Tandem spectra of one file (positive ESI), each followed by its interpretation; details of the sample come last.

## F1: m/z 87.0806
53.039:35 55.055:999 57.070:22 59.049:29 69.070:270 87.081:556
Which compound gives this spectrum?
Ion C5H11O+, likely [M+H]+ of C5H10O; structure open. Class: Organooxygen compounds. Confidence 1.00. tR 19.3 min.
Chance of each structure for C5H10O [M+H]+: 0.06 Pentanal, CCCCC=O; 0.05 2-Pentanone, CCCC(C)=O; 0.05 Isovaleraldehyde, CC(C)CC=O; 0.84 something else
Annotated peaks: 55.055 = C4H7+; 69.070 = C5H9+; 87.081 = precursor

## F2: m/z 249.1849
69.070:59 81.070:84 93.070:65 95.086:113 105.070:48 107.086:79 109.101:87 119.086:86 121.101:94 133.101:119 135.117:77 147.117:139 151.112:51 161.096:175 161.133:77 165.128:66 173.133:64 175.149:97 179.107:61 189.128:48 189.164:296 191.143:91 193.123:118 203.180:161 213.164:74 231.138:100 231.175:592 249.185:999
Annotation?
Composition C16H25O2+; not identified further. Confidence 1.00. tR 19.3 min.
Annotated peaks: 69.070 = C5H9+; 81.070 = C6H9+; 93.070 = C7H9+; 95.086 = C7H11+; 105.070 = C8H9+; 107.086 = C8H11+; 109.101 = C8H13+; 119.086 = C9H11+; 121.101 = C9H13+; 133.101 = C10H13+; 135.117 = C10H15+; 147.117 = C11H15+; 151.112 = C10H15O+; 161.096 = C11H13O+; 161.133 = C12H17+; 165.128 = C11H17O+; 173.133 = C13H17+; 175.149 = C13H19+; 179.107 = C11H15O2+; 189.128 = C13H17O+; 189.164 = C14H21+; 191.143 = C13H19O+; 193.123 = C12H17O2+; 203.180 = C15H23+; 213.164 = C16H21+; 231.175 = C16H23O+; 249.185 = precursor

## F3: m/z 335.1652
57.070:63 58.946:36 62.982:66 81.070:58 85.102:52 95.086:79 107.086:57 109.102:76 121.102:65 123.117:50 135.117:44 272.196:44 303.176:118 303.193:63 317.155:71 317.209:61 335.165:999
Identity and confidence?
Precursor ion composition C22H23O3+; no structure assigned. tR 19.4 min.
Annotated peaks: 57.070 = C4H9+; 81.070 = C6H9+; 85.102 = C6H13+; 95.086 = C7H11+; 107.086 = C8H11+; 109.102 = C8H13+; 121.102 = C9H13+; 123.117 = C9H15+; 135.117 = C10H15+; 317.155 = C22H21O2+; 335.165 = precursor

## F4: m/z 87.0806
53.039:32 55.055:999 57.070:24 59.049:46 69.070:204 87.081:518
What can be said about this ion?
Ion C5H11O+, likely [M+H]+ of C5H10O; structure open. Class: Organooxygen compounds. Confidence 1.00. tR 19.5 min.
Chance of each structure for C5H10O [M+H]+: 0.06 Pentanal, CCCCC=O; 0.05 2-Pentanone, CCCC(C)=O; 0.05 Isovaleraldehyde, CC(C)CC=O; 0.84 something else
Annotated peaks: 55.055 = C4H7+; 59.049 = C3H7O+; 69.070 = C5H9+; 87.081 = precursor

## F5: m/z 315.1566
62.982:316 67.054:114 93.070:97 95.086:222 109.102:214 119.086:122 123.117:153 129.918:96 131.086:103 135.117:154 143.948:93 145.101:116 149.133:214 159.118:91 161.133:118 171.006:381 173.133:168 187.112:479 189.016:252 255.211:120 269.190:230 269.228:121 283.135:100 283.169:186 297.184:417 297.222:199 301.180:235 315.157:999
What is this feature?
Ion C17H24NaO4+, likely [M+Na]+ of C17H24O4; structure open. Confidence 0.91. tR 19.5 min.
Annotated peaks: 67.054 = C5H7+; 93.070 = C7H9+; 95.086 = C7H11+; 109.102 = C8H13+; 119.086 = C9H11+; 123.117 = C9H15+; 131.086 = C10H11+; 135.117 = C10H15+; 145.101 = C11H13+; 149.133 = C11H17+; 159.118 = C12H15+; 161.133 = C12H17+; 173.133 = C13H17+; 187.112 = C13H15O+; 189.016 = C8H6NaO4+; 315.157 = precursor

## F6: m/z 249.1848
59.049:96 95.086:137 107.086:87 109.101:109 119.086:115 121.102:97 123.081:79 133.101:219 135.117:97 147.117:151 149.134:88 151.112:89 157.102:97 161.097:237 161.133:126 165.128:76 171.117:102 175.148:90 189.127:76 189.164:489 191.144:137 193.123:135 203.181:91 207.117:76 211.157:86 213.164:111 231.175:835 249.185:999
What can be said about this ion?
Composition C16H25O2+; not identified further. Confidence 1.00. tR 19.6 min.
Annotated peaks: 59.049 = C3H7O+; 95.086 = C7H11+; 107.086 = C8H11+; 109.101 = C8H13+; 119.086 = C9H11+; 121.102 = C9H13+; 123.081 = C8H11O+; 133.101 = C10H13+; 135.117 = C10H15+; 147.117 = C11H15+; 149.134 = C11H17+; 151.112 = C10H15O+; 161.097 = C11H13O+; 161.133 = C12H17+; 165.128 = C11H17O+; 171.117 = C13H15+; 175.148 = C13H19+; 189.127 = C13H17O+; 189.164 = C14H21+; 191.144 = C13H19O+; 193.123 = C12H17O2+; 203.181 = C15H23+; 213.164 = C16H21+; 231.175 = C16H23O+; 249.185 = precursor

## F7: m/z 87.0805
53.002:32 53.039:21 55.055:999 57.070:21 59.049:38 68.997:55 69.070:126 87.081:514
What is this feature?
Ion C5H11O+, likely [M+H]+ of C5H10O; structure open. Class: Organooxygen compounds. Confidence 1.00. tR 19.7 min.
Chance of each structure for C5H10O [M+H]+: 0.06 Pentanal, CCCCC=O; 0.05 2-Pentanone, CCCC(C)=O; 0.05 Isovaleraldehyde, CC(C)CC=O; 0.84 something else
Annotated peaks: 55.055 = C4H7+; 69.070 = C5H9+; 87.081 = precursor

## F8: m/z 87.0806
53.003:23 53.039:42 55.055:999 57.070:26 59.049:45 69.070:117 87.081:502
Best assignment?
Ion C5H11O+, likely [M+H]+ of C5H10O; structure open. Class: Organooxygen compounds. Confidence 1.00. tR 19.9 min.
Chance of each structure for C5H10O [M+H]+: 0.06 Pentanal, CCCCC=O; 0.05 2-Pentanone, CCCC(C)=O; 0.05 Isovaleraldehyde, CC(C)CC=O; 0.84 something else
Annotated peaks: 53.039 = C4H5+; 55.055 = C4H7+; 59.049 = C3H7O+; 69.070 = C5H9+; 87.081 = precursor

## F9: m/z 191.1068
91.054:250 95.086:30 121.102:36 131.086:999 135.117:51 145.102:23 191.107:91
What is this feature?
Composition C12H15O2+; not identified further. Confidence 1.00. tR 19.9 min.
Annotated peaks: 91.054 = C7H7+; 131.086 = C10H11+; 135.117 = C10H15+; 191.107 = precursor

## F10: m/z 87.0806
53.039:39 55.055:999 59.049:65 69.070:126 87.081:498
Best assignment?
Ion C5H11O+, likely [M+H]+ of C5H10O; structure open. Class: Organooxygen compounds. Confidence 1.00. tR 20.1 min.
Chance of each structure for C5H10O [M+H]+: 0.06 Pentanal, CCCCC=O; 0.05 2-Pentanone, CCCC(C)=O; 0.05 Isovaleraldehyde, CC(C)CC=O; 0.84 something else
Annotated peaks: 55.055 = C4H7+; 59.049 = C3H7O+; 69.070 = C5H9+; 87.081 = precursor

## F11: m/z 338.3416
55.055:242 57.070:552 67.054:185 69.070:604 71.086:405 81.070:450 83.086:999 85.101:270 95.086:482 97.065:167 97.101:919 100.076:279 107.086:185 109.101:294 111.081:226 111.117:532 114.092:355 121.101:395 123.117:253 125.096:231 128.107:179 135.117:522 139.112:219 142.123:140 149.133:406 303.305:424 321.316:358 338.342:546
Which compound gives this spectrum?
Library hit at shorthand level: FA 22:1 amide | C22H43NO | [M+H]+. Compound class: fatty acid amide. tR 20.1 min.
Annotated peaks: 57.070 = C4H9+; 67.054 = C5H7+; 69.070 = C5H9+; 71.086 = C5H11+; 81.070 = C6H9+; 83.086 = C6H11+; 85.101 = C6H13+; 95.086 = C7H11+; 97.065 = C6H9O+; 97.101 = C7H13+; 100.076 = C5H10NO+; 107.086 = C8H11+; 109.101 = C8H13+; 111.081 = C7H11O+; 111.117 = C8H15+; 114.092 = C6H12NO+; 121.101 = C9H13+; 123.117 = C9H15+; 125.096 = C8H13O+; 128.107 = C7H14NO+; 135.117 = C10H15+; 139.112 = C9H15O+; 142.123 = C8H16NO+; 149.133 = C11H17+; 303.305 = C22H39+; 321.316 = C22H41O+; 338.342 = precursor

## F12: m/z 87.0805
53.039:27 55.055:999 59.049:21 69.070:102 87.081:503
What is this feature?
Ion C5H11O+, likely [M+H]+ of C5H10O; structure open. Class: Organooxygen compounds. Confidence 1.00. tR 20.4 min.
Chance of each structure for C5H10O [M+H]+: 0.06 Pentanal, CCCCC=O; 0.05 2-Pentanone, CCCC(C)=O; 0.05 Isovaleraldehyde, CC(C)CC=O; 0.84 something else
Annotated peaks: 55.055 = C4H7+; 69.070 = C5H9+; 87.081 = precursor

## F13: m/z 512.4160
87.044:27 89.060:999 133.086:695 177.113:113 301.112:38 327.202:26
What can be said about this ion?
Ion C26H58NO8+, likely [M+NH4]+ of C26H54O8; structure open. Class: Organooxygen compounds. Confidence 0.93. tR 20.5 min.
Chance of each structure for C26H54O8 [M+NH4]+: 0.32 Dodecylheptaglycol, CCCCCCCCCCCCOCCOCCOCCOCCOCCOCCOCCO; 0.04 CCCCCCCCCCC(C)OCCOCCOCCOCCOCCOCCOCCO (in silico); 0.64 something else
Annotated peaks: 89.060 = C4H9O2+; 133.086 = C6H13O3+; 177.113 = C8H17O4+

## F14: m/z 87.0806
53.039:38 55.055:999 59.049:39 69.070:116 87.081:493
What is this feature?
Ion C5H11O+, likely [M+H]+ of C5H10O; structure open. Class: Organooxygen compounds. Confidence 1.00. tR 20.6 min.
Chance of each structure for C5H10O [M+H]+: 0.06 Pentanal, CCCCC=O; 0.05 2-Pentanone, CCCC(C)=O; 0.05 Isovaleraldehyde, CC(C)CC=O; 0.84 something else
Annotated peaks: 55.055 = C4H7+; 69.070 = C5H9+; 87.081 = precursor

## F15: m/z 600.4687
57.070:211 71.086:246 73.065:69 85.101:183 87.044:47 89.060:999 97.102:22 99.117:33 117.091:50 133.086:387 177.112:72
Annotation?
[M+NH4]+, C30H62O10, CCCCCCCCCCCCOCCOCCOCCOCCOCCOCCOCCOCCOCCO, Polidocanol [level 2] Chain isomers are possible. (Organooxygen compounds). tR 20.7 min.
Annotated peaks: 57.070 = C4H9+; 71.086 = C5H11+; 73.065 = C4H9O+; 85.101 = C6H13+; 87.044 = C4H7O2+; 89.060 = C4H9O2+; 97.102 = C7H13+; 99.117 = C7H15+; 117.091 = C6H13O2+; 133.086 = C6H13O3+; 177.112 = C8H17O4+

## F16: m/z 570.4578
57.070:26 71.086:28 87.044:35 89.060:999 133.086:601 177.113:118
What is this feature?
Ion C29H64NO9+, likely [M+NH4]+ of C29H60O9; structure open. Class: Organooxygen compounds. Confidence 0.95. tR 20.8 min.
Chance of each structure for C29H60O9 [M+NH4]+: 0.26 CCCCCCCCCCCC(C)OCCOCCOCCOCCOCCOCCOCCOCCO; 0.14 CCCCCCCCCCCCCOCCOCCOCCOCCOCCOCCOCCOCCO; 0.04 CCCCCCCCCCC(CC)OCCOCCOCCOCCOCCOCCOCCOCCO (in silico); 0.03 CCCCCCC(CCCCCC)OCCOCCOCCOCCOCCOCCOCCOCCO (in silico); 0.53 something else
Annotated peaks: 89.060 = C4H9O2+; 133.086 = C6H13O3+; 177.113 = C8H17O4+

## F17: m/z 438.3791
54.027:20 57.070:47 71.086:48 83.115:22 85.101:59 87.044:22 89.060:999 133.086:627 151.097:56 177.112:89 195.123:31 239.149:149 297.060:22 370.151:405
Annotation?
Ion C23H52NO6+, likely [M+NH4]+ of C23H48O6; structure open. Class: Organooxygen compounds. Confidence 0.95. tR 21.1 min.
Chance of each structure for C23H48O6 [M+NH4]+: 0.44 2-[2-[2-[2-(2-tridecoxyethoxy)ethoxy]ethoxy]ethoxy]ethanol, CCCCCCCCCCCCCOCCOCCOCCOCCOCCO; 0.56 something else
Annotated peaks: 57.070 = C4H9+; 71.086 = C5H11+; 85.101 = C6H13+; 151.097 = C6H15O4+; 239.149 = C10H23O6+

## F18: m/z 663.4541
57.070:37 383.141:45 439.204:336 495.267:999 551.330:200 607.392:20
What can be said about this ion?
C42H63O4P, seen as [M+H]+. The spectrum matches Tris(2,4-di-tert-butylphenyl)phosphate, CC(C)(C)c1ccc(OP(=O)(Oc2ccc(C(C)(C)C)cc2C(C)(C)C)Oc2ccc(C(C)(C)C)cc2C(C)(C)C)c(C(C)(C)C)c1 (MSI level 2). Stereochemistry is not determined. Class: Organic phosphoric acids and derivatives. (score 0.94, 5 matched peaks). tR 23.3 min.
Annotated peaks: 383.141 = C22H24O4P+; 439.204 = C26H32O4P+; 495.267 = C30H40O4P+; 551.330 = C34H48O4P+; 607.392 = C38H56O4P+

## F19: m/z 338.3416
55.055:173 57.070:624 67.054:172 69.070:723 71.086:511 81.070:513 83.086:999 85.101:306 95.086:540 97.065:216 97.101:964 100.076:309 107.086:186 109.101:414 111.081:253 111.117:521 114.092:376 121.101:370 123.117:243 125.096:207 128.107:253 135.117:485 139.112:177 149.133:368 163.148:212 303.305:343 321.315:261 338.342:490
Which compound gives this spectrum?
Composition C22H44NO+; not identified further. Class: Fatty Acyls. May be an in-source fragment. Confidence 1.00. tR 23.5 min.
Annotated peaks: 55.055 = C4H7+; 57.070 = C4H9+; 67.054 = C5H7+; 69.070 = C5H9+; 71.086 = C5H11+; 81.070 = C6H9+; 83.086 = C6H11+; 85.101 = C6H13+; 95.086 = C7H11+; 97.065 = C6H9O+; 97.101 = C7H13+; 100.076 = C5H10NO+; 107.086 = C8H11+; 109.101 = C8H13+; 111.081 = C7H11O+; 111.117 = C8H15+; 114.092 = C6H12NO+; 121.101 = C9H13+; 123.117 = C9H15+; 125.096 = C8H13O+; 128.107 = C7H14NO+; 135.117 = C10H15+; 139.112 = C9H15O+; 149.133 = C11H17+; 163.148 = C12H19+; 303.305 = C22H39+; 321.315 = C22H41O+; 338.342 = precursor

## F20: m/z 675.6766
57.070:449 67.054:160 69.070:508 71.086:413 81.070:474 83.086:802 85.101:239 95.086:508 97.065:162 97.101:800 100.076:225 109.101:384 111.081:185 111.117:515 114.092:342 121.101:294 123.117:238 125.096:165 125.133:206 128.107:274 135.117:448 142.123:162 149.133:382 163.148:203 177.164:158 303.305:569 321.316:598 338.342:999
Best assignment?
Composition C44H87N2O2+; not identified further. Class: Fatty Acyls. Confidence 0.99. tR 23.6 min.
Annotated peaks: 57.070 = C4H9+; 67.054 = C5H7+; 69.070 = C5H9+; 71.086 = C5H11+; 81.070 = C6H9+; 83.086 = C6H11+; 85.101 = C6H13+; 95.086 = C7H11+; 97.065 = C6H9O+; 97.101 = C7H13+; 100.076 = C5H10NO+; 109.101 = C8H13+; 111.081 = C7H11O+; 111.117 = C8H15+; 114.092 = C6H12NO+; 121.101 = C9H13+; 123.117 = C9H15+; 125.096 = C8H13O+; 125.133 = C9H17+; 128.107 = C7H14NO+; 135.117 = C10H15+; 142.123 = C8H16NO+; 149.133 = C11H17+; 163.148 = C12H19+; 177.164 = C13H21+; 303.305 = C22H39+; 321.316 = C22H41O+; 338.342 = C22H44NO+

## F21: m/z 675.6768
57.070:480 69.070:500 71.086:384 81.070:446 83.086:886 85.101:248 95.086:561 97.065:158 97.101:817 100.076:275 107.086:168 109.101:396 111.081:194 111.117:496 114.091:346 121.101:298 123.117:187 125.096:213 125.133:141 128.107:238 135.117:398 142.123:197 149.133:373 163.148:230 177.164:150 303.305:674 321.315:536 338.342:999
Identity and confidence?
Composition C44H87N2O2+; not identified further. Class: Fatty Acyls. Confidence 0.99. tR 23.8 min.
Annotated peaks: 57.070 = C4H9+; 69.070 = C5H9+; 71.086 = C5H11+; 81.070 = C6H9+; 83.086 = C6H11+; 85.101 = C6H13+; 95.086 = C7H11+; 97.065 = C6H9O+; 97.101 = C7H13+; 100.076 = C5H10NO+; 107.086 = C8H11+; 109.101 = C8H13+; 111.081 = C7H11O+; 111.117 = C8H15+; 114.091 = C6H12NO+; 121.101 = C9H13+; 123.117 = C9H15+; 125.096 = C8H13O+; 125.133 = C9H17+; 128.107 = C7H14NO+; 135.117 = C10H15+; 142.123 = C8H16NO+; 149.133 = C11H17+; 163.148 = C12H19+; 177.164 = C13H21+; 303.305 = C22H39+; 321.315 = C22H41O+; 338.342 = C22H44NO+

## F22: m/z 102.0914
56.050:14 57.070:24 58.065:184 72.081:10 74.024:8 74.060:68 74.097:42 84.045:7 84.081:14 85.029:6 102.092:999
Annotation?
Composition C5H12NO+; not identified further. Confidence 1.00. tR 25.6 min.
Annotated peaks: 56.050 = C3H6N+; 57.070 = C4H9+; 58.065 = C3H8N+; 72.081 = C4H10N+; 74.060 = C3H8NO+; 74.097 = C4H12N+; 84.081 = C5H10N+; 102.092 = precursor

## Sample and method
Instrument: Q Exactive HF
This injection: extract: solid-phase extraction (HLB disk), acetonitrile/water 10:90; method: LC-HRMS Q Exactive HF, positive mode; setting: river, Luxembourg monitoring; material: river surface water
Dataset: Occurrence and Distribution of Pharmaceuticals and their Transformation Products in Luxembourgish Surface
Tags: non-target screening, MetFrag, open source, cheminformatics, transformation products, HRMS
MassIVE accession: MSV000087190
